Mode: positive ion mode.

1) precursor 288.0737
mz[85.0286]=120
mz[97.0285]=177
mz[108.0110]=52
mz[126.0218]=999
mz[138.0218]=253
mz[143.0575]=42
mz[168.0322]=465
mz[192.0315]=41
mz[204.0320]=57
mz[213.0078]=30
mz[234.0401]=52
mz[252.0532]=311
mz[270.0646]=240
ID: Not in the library, but it fragments like a known compound (O=S(=O)(O)CCNCC(O)C(O)C(O)CO) offset by +27.9949 = +CO. That gives C8H17NO8S ([M+H]+). The scaffold is a hypothesis. Retention 8.8 min.
Peaks: 97.0285: C5H5O2+; 108.0110: C2H6NO2S+; 126.0218: C2H8NO3S+; 138.0218: C3H8NO3S+; 168.0322: C4H10NO4S+; 204.0320: C7H10NO4S+ loss of CH8O4; 252.0532: C8H14NO6S+ loss of 2 H2O; 270.0646: C8H16NO7S+ loss of H2O

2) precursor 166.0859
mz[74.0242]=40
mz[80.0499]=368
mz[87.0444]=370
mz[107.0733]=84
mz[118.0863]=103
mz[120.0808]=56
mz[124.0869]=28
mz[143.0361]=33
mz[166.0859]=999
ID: The ion is C9H12NO2+. Retention 9.0 min.
Peaks: 74.0242: C2H4NO2+ loss of C7H8; 80.0499: C5H6N+ loss of C4H6O2; 87.0444: C4H7O2+ loss of C5H5N; 107.0733: C7H9N+•; 120.0808: C8H10N+ loss of CH2O2; 166.0859: C9H12NO2+ (precursor)

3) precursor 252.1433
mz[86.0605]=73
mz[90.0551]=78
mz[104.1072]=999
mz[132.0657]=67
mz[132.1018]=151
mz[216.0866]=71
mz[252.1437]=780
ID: Best ion formula, uncertain: C10H22NO6+. Retention 9.4 min.
Peaks: 86.0605: C4H8NO+; 90.0551: C3H8NO2+; 104.1072: C5H14NO+; 132.0657: C5H10NO3+; 132.1018: C6H14NO2+; 252.1437: C10H22NO6+ (precursor)

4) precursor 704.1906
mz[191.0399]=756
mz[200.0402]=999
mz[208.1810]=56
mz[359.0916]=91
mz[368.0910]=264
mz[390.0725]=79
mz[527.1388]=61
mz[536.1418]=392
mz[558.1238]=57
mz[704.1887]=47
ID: C29H33F3N3O14+ fits the precursor and fragments; [M+H]+ of C29H32F3N3O14. Structure not assigned. Retention 9.2 min.
Peaks: 200.0402: C4H10NO8+; 208.1810: C12H22N3+; 390.0725: C17H13FN3O7+; 704.1887: C29H33F3N3O14+ (precursor)

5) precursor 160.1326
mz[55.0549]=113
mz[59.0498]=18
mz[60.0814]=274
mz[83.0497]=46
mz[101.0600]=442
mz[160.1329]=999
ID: The ion is C8H18NO2+. Retention 9.3 min.
Peaks: 55.0549: C4H7+; 59.0498: C3H7O+; 60.0814: C3H10N+; 83.0497: C5H7O+ loss of C3H11NO; 101.0600: C5H9O2+ loss of C3H9N; 160.1329: C8H18NO2+ (precursor)

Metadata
Sample origin: Homo sapiens
MS platform: Q-Exactive HF
Study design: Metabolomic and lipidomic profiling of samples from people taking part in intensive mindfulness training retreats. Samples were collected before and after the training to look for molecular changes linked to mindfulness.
This injection: treatment: before mindfulness training (control); time: before training
Study: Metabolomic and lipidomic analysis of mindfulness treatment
